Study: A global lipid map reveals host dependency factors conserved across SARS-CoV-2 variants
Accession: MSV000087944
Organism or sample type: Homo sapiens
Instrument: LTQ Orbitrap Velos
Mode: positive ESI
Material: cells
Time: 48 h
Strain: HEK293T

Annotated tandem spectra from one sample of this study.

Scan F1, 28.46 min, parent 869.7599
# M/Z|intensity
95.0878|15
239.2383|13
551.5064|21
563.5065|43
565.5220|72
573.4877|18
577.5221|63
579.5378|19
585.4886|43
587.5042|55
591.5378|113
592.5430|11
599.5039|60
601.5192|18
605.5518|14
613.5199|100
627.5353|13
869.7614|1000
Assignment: C54H102NaO6+; most likely C54H102O6 as [M+Na]+. No structure assigned. Class: Glycerolipids. Estimated probability 0.93.
Annotated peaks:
  239.2383 C16H31O+
  551.5064 C35H67O4+
  563.5065 C36H67O4+
  565.5220 C36H69O4+
  573.4877 C35H66NaO4+
  577.5221 C37H69O4+
  579.5378 C37H71O4+
  585.4886 C36H66NaO4+
  591.5378 C38H71O4+
  599.5039 C37H68NaO4+
  601.5192 C37H70NaO4+
  613.5199 C38H70NaO4+
  627.5353 C39H72NaO4+
  869.7614 C54H102NaO6+ (precursor)

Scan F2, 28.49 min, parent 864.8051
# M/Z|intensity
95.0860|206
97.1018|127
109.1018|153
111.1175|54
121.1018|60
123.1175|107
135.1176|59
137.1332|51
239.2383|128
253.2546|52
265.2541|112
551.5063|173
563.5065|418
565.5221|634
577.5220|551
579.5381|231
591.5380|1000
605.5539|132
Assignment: Lipid: TG 51:1 (C54H102O6, [M+NH4]+). Only the total of carbons and double bonds is known.
Annotated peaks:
  95.0860 C7H11+
  97.1018 C7H13+
  109.1018 C8H13+
  111.1175 C8H15+
  121.1018 C9H13+
  123.1175 C9H15+
  135.1176 C10H15+
  137.1332 C10H17+
  239.2383 C16H31O+
  253.2546 C17H33O+
  265.2541 C18H33O+
  551.5063 C35H67O4+
  563.5065 C36H67O4+
  565.5221 C36H69O4+
  577.5220 C37H69O4+
  579.5381 C37H71O4+
  591.5380 C38H71O4+
  605.5539 C39H73O4+

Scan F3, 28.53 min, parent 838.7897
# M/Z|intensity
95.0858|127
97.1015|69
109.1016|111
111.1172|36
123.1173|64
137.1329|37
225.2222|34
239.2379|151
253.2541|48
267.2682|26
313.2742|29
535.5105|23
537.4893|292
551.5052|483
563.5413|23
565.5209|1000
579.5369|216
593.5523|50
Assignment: [M+NH4]+ of TG 49:0, C52H100O6 (rule-based lipid annotation). Sum composition; the individual chains are not resolved.
Annotated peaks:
  95.0858 C7H11+
  97.1015 C7H13+
  109.1016 C8H13+
  123.1173 C9H15+
  239.2379 C16H31O+
  253.2541 C17H33O+
  537.4893 C34H65O4+
  551.5052 C35H67O4+
  565.5209 C36H69O4+
  579.5369 C37H71O4+
  593.5523 C38H73O4+

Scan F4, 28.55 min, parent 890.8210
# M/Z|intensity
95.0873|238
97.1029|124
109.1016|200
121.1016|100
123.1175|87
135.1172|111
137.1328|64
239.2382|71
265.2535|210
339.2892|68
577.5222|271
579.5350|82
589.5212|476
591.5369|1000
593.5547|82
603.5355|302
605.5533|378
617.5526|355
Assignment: triacylglycerol; TG 53:2; C56H104O6; [M+NH4]+. Sum composition; the individual chains are not resolved.
Annotated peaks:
  109.1016 C8H13+
  121.1016 C9H13+
  123.1175 C9H15+
  135.1172 C10H15+
  137.1328 C10H17+
  239.2382 C16H31O+
  265.2535 C18H33O+
  577.5222 C37H69O4+
  579.5350 C37H71O4+
  589.5212 C38H69O4+
  591.5369 C38H71O4+
  593.5547 C38H73O4+
  603.5355 C39H71O4+
  605.5533 C39H73O4+
  617.5526 C40H73O4+

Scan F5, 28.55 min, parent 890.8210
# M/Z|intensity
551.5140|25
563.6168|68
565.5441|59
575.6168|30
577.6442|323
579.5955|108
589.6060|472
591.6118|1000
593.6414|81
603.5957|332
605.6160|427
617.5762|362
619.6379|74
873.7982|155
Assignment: Composition C56H108NO6+; not identified further. Estimated probability 0.92.
Annotated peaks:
  563.6168 C39H79O+
  591.6118 C40H79O2+

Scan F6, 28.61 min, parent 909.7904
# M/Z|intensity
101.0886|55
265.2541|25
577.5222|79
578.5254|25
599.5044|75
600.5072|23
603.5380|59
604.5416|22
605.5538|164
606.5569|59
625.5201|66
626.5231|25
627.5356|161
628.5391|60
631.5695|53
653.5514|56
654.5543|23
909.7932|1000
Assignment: C57H106NaO6+; most likely C57H106O6 as [M+Na]+. No structure assigned. Class: Glycerolipids. Estimated probability 0.95.
Annotated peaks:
  265.2541 C18H33O+
  577.5222 C37H69O4+
  603.5380 C39H71O4+
  605.5538 C39H73O4+
  625.5201 C39H70NaO4+
  631.5695 C41H75O4+
  653.5514 C41H74NaO4+
  909.7932 C57H106NaO6+ (precursor)

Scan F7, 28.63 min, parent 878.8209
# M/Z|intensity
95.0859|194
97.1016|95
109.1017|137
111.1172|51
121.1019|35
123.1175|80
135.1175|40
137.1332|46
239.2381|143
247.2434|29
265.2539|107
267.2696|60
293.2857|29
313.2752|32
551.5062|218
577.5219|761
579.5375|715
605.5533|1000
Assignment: Level 3: TG 52:1 | C55H104O6 | [M+NH4]+. Sum composition; the individual chains are not resolved.
Annotated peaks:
  95.0859 C7H11+
  97.1016 C7H13+
  109.1017 C8H13+
  111.1172 C8H15+
  123.1175 C9H15+
  135.1175 C10H15+
  137.1332 C10H17+
  239.2381 C16H31O+
  265.2539 C18H33O+
  267.2696 C18H35O+
  551.5062 C35H67O4+
  577.5219 C37H69O4+
  579.5375 C37H71O4+
  605.5533 C39H73O4+

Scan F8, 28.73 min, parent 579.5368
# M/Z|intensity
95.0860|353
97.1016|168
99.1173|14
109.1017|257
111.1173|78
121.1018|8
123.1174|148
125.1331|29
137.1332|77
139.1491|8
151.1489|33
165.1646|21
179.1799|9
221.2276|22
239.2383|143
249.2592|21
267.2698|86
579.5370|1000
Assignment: Composition C37H71O4+; not identified further. Class: Glycerolipids. Estimated probability 1.00.
Annotated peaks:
  95.0860 C7H11+
  97.1016 C7H13+
  109.1017 C8H13+
  111.1173 C8H15+
  123.1174 C9H15+
  125.1331 C9H17+
  137.1332 C10H17+
  151.1489 C11H19+
  165.1646 C12H21+
  221.2276 C16H29+
  239.2383 C16H31O+
  249.2592 C18H33+
  267.2698 C18H35O+
  579.5370 C37H71O4+ (precursor)

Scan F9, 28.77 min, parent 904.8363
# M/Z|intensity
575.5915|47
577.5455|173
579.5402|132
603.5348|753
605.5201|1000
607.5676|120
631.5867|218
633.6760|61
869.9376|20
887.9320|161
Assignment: [M+NH4]+ of TG 54:2, C57H106O6 (rule-based lipid annotation). Sum composition; the individual chains are not resolved.
Annotated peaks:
  607.5676 C39H75O4+

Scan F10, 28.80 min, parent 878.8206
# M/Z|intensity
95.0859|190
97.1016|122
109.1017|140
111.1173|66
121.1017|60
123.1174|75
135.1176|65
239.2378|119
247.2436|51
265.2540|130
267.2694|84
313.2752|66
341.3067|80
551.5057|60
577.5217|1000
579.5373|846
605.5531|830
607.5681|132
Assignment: [M+NH4]+ of TG 52:1, C55H104O6 (rule-based lipid annotation).
Annotated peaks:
  95.0859 C7H11+
  97.1016 C7H13+
  109.1017 C8H13+
  111.1173 C8H15+
  121.1017 C9H13+
  123.1174 C9H15+
  135.1176 C10H15+
  239.2378 C16H31O+
  247.2436 C18H31+
  265.2540 C18H33O+
  267.2694 C18H35O+
  313.2752 C19H37O3+
  341.3067 C21H41O3+
  551.5057 C35H67O4+
  577.5217 C37H69O4+
  579.5373 C37H71O4+
  605.5531 C39H73O4+
  607.5681 C39H75O4+

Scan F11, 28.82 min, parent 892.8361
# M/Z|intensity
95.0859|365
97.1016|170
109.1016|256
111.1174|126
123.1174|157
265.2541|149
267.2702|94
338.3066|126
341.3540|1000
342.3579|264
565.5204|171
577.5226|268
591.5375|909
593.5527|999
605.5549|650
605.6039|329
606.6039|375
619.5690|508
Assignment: triacylglycerol; TG 53:1; C56H106O6; [M+NH4]+.
Annotated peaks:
  95.0859 C7H11+
  97.1016 C7H13+
  109.1016 C8H13+
  111.1174 C8H15+
  123.1174 C9H15+
  265.2541 C18H33O+
  267.2702 C18H35O+
  338.3066 C21H40NO2+
  565.5204 C36H69O4+
  577.5226 C37H69O4+
  591.5375 C38H71O4+
  593.5527 C38H73O4+
  605.5549 C39H73O4+
  619.5690 C40H75O4+

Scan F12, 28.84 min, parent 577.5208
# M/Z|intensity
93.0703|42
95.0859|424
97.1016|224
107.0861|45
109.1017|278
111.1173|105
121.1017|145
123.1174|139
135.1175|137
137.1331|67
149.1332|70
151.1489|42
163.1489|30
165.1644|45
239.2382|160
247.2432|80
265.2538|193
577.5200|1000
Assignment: Composition C37H69O4+; not identified further. Class: Glycerolipids. Estimated probability 1.00.
Annotated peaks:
  93.0703 C7H9+
  95.0859 C7H11+
  97.1016 C7H13+
  107.0861 C8H11+
  109.1017 C8H13+
  111.1173 C8H15+
  121.1017 C9H13+
  123.1174 C9H15+
  135.1175 C10H15+
  137.1331 C10H17+
  149.1332 C11H17+
  151.1489 C11H19+
  163.1489 C12H19+
  165.1644 C12H21+
  239.2382 C16H31O+
  247.2432 C18H31+
  265.2538 C18H33O+
  577.5200 C37H69O4+ (precursor)

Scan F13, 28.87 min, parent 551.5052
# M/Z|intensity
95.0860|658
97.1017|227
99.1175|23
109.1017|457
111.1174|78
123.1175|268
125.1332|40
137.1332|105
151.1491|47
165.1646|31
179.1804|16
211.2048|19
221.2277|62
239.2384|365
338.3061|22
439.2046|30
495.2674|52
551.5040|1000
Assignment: Composition C35H67O4+; not identified further. Class: Glycerolipids. Estimated probability 1.00.
Annotated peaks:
  95.0860 C7H11+
  97.1017 C7H13+
  109.1017 C8H13+
  111.1174 C8H15+
  123.1175 C9H15+
  125.1332 C9H17+
  137.1332 C10H17+
  151.1491 C11H19+
  165.1646 C12H21+
  221.2277 C16H29+
  239.2384 C16H31O+
  551.5040 C35H67O4+ (precursor)

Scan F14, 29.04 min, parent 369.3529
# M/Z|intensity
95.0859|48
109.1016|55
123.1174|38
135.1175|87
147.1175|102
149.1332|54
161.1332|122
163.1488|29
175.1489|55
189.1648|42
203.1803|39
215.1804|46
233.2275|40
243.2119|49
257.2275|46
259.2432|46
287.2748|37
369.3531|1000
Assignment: Composition C27H45+; not identified further. Class: Steroids and steroid derivatives. Estimated probability 1.00.
Annotated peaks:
  95.0859 C7H11+
  109.1016 C8H13+
  123.1174 C9H15+
  135.1175 C10H15+
  147.1175 C11H15+
  149.1332 C11H17+
  161.1332 C12H17+
  163.1488 C12H19+
  175.1489 C13H19+
  189.1648 C14H21+
  203.1803 C15H23+
  215.1804 C16H23+
  233.2275 C17H29+
  243.2119 C18H27+
  257.2275 C19H29+
  259.2432 C19H31+
  287.2748 C21H35+ (loss of C6H10)
  369.3531 C27H45+ (precursor)

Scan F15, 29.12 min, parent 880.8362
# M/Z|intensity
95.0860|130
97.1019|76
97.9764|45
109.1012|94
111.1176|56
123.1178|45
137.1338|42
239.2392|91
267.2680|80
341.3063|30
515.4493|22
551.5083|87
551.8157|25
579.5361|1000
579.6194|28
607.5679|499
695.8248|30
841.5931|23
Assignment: Level 3: TG 52:0 | C55H106O6 | [M+NH4]+. Sum composition; the individual chains are not resolved.
Annotated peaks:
  95.0860 C7H11+
  97.1019 C7H13+
  109.1012 C8H13+
  111.1176 C8H15+
  123.1178 C9H15+
  137.1338 C10H17+
  579.5361 C37H71O4+
  607.5679 C39H75O4+

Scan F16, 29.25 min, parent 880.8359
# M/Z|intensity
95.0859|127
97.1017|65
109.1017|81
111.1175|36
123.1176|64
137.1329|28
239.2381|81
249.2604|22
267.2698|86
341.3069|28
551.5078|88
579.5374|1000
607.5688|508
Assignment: Lipid: TG 52:0 (C55H106O6, [M+NH4]+). Only the total of carbons and double bonds is known.
Annotated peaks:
  95.0859 C7H11+
  97.1017 C7H13+
  109.1017 C8H13+
  123.1176 C9H15+
  239.2381 C16H31O+
  267.2698 C18H35O+
  579.5374 C37H71O4+
  607.5688 C39H75O4+

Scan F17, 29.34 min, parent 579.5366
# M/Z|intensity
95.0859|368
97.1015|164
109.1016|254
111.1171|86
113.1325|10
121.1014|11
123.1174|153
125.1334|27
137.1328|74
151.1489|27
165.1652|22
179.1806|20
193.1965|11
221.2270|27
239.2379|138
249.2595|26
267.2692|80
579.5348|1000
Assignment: Composition C37H71O4+; not identified further. Class: Glycerolipids. Estimated probability 1.00.
Annotated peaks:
  95.0859 C7H11+
  97.1015 C7H13+
  109.1016 C8H13+
  111.1171 C8H15+
  123.1174 C9H15+
  125.1334 C9H17+
  137.1328 C10H17+
  151.1489 C11H19+
  165.1652 C12H21+
  179.1806 C13H23+
  221.2270 C16H29+
  239.2379 C16H31O+
  249.2595 C18H33+
  267.2692 C18H35O+
  579.5348 C37H71O4+ (precursor)

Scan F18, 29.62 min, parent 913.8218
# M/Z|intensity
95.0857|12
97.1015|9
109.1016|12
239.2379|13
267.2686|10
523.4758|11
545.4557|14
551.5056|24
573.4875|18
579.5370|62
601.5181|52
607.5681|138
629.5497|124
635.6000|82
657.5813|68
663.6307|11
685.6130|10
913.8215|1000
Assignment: C57H110NaO6+; most likely C57H110O6 as [M+Na]+. No structure assigned. Class: Glycerolipids. Estimated probability 0.98.
Annotated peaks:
  95.0857 C7H11+
  97.1015 C7H13+
  109.1016 C8H13+
  239.2379 C16H31O+
  267.2686 C18H35O+
  523.4758 C33H63O4+
  545.4557 C33H62NaO4+
  551.5056 C35H67O4+
  573.4875 C35H66NaO4+
  579.5370 C37H71O4+
  601.5181 C37H70NaO4+
  629.5497 C39H74NaO4+
  635.6000 C41H79O4+
  657.5813 C41H78NaO4+
  685.6130 C43H82NaO4+
  913.8215 C57H110NaO6+ (precursor)

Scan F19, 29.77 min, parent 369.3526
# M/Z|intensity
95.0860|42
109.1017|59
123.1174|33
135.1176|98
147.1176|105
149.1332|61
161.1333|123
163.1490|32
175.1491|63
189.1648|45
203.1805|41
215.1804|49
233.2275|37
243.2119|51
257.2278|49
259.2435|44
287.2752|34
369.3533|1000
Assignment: Composition C27H45+; not identified further. Class: Steroids and steroid derivatives. Estimated probability 1.00.
Annotated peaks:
  95.0860 C7H11+
  109.1017 C8H13+
  123.1174 C9H15+
  135.1176 C10H15+
  147.1176 C11H15+
  149.1332 C11H17+
  161.1333 C12H17+
  163.1490 C12H19+
  175.1491 C13H19+
  189.1648 C14H21+
  203.1805 C15H23+
  215.1804 C16H23+
  233.2275 C17H29+
  243.2119 C18H27+
  257.2278 C19H29+
  259.2435 C19H31+
  287.2752 C21H35+ (loss of C6H10)
  369.3533 C27H45+ (precursor)

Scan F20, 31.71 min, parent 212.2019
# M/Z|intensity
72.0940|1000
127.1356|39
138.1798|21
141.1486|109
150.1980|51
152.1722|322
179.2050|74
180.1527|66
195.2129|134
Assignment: Composition C13H26NO+; not identified further. Estimated probability 0.92.

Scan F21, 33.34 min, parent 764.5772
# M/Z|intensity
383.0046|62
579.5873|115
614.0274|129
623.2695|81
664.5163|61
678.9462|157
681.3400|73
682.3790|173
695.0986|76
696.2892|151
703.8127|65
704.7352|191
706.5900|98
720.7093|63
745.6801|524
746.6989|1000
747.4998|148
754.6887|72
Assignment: Unknown.

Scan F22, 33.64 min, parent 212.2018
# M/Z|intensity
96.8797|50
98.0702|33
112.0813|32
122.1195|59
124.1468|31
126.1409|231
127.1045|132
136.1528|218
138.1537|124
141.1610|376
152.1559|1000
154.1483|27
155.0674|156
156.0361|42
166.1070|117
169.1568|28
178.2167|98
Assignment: Composition C13H26NO+; not identified further. Estimated probability 0.93.
